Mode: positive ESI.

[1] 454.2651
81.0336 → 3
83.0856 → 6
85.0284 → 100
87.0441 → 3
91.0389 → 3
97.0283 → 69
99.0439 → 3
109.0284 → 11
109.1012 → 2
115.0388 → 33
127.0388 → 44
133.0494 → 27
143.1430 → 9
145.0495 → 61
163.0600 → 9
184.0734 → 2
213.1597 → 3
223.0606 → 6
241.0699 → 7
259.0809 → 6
Likely formula C20H36O10 ([M+NH4]+, ion C20H40NO10+). Observed at 3.2 min.
Peak assignments: 83.0856 C6H11+; 85.0284 C4H5O2+; 97.0283 C5H5O2+; 109.0284 C6H5O2+; 115.0388 C5H7O3+; 127.0388 C6H7O3+; 133.0494 C5H9O4+; 143.1430 C9H19O+; 145.0495 C6H9O4+; 163.0600 C6H11O5+; 223.0606 C11H11O5+; 241.0699 C11H13O6+

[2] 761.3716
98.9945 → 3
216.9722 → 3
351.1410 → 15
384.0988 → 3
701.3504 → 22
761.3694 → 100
Likely formula C38H58O14 ([M+Na]+, ion C38H58NaO14+). Observed at 3.2 min.
Peak assignments: 351.1410 C16H24NaO7+; 384.0988 C24H16O5+•; 701.3504 C36H54NaO12+ loss of C2H4O2; 761.3694 C38H58NaO14+ precursor

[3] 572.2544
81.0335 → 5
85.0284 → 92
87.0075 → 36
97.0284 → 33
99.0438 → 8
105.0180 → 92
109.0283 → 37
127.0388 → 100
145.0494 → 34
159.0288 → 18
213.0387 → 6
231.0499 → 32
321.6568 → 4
Likely formula C23H38O15 ([M+NH4]+, ion C23H42NO15+). Observed at 3.0 min.
Peak assignments: 81.0335 C5H5O+; 85.0284 C4H5O2+; 87.0075 C3H3O3+; 97.0284 C5H5O2+; 99.0438 C5H7O2+; 105.0180 C3H5O4+; 109.0283 C6H5O2+; 127.0388 C6H7O3+; 145.0494 C6H9O4+; 159.0288 C6H7O5+; 213.0387 C9H9O6+; 231.0499 C9H11O7+

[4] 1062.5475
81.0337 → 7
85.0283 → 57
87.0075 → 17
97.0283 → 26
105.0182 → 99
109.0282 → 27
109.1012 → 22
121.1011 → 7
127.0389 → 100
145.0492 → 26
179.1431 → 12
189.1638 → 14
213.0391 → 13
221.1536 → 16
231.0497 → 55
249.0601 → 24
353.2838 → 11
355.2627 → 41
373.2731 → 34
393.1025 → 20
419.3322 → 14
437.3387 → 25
Likely formula C51H80O22 ([M+NH4]+, ion C51H84NO22+). Observed at 3.6 min.
Peak assignments: 81.0337 C5H5O+; 85.0283 C4H5O2+; 87.0075 C3H3O3+; 97.0283 C5H5O2+; 105.0182 C3H5O4+; 109.0282 C6H5O2+; 109.1012 C8H13+; 121.1011 C9H13+; 127.0389 C6H7O3+; 145.0492 C6H9O4+; 179.1431 C12H19O+; 189.1638 C14H21+; 213.0391 C9H9O6+; 221.1536 C14H21O2+; 231.0497 C9H11O7+; 249.0601 C9H13O8+; 353.2838 C25H37O+; 355.2627 C24H35O2+; 373.2731 C24H37O3+; 393.1025 C15H21O12+; 419.3322 C30H43O+; 437.3387 C30H45O2+

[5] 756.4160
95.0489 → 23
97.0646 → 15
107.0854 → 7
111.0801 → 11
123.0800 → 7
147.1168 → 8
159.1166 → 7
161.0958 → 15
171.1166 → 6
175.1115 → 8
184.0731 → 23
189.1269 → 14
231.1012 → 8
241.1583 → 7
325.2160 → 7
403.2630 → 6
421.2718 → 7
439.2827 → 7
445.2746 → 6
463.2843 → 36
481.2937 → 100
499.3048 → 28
Level 3: related to the [M+NH4]+ ion of Cucurbitacin B 2-O-beta-D-glucoside, CC(=O)OC(C)(C)C=CC(=O)C(C)(O)C1C(O)CC2(C)C3CC=C4C(CC(OC5OC(CO)C(O)C(O)C5O)C(=O)C4(C)C)C3(C)C(=O)CC12C, with +H2O (+18.0106 Da). That gives C38H62NO14+. Treat the relationship as a lead only. Observed at 3.3 min.
Peak assignments: 95.0489 C6H7O+; 97.0646 C6H9O+; 107.0854 C8H11+; 111.0801 C7H11O+; 123.0800 C8H11O+; 147.1168 C11H15+; 159.1166 C12H15+; 161.0958 C11H13O+; 171.1166 C13H15+; 175.1115 C12H15O+; 189.1269 C13H17O+; 231.1012 C14H15O3+; 241.1583 C17H21O+; 325.2160 C22H29O2+; 439.2827 C28H39O4+; 499.3048 C30H43O6+

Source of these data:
Organism: Cucumis melo
Mass spectrometer: Q Exactive
Study design: Melon roots were inoculated with Pseudomonas and Bacillus strains, including Bacillus velezensis FZB42 and mutants lacking lipopeptide or biofilm genes. Roots were sampled after 5 days in three root sections (start, middle, end) and compared with uninoculated controls.
Treatment: Bacillus velezensis FZB42
Time: 5 days
Material: root, start section
Genotype: FZB42 fen mutant
Project: bacterized roots
Tags: Bacterized melon roots
Accession: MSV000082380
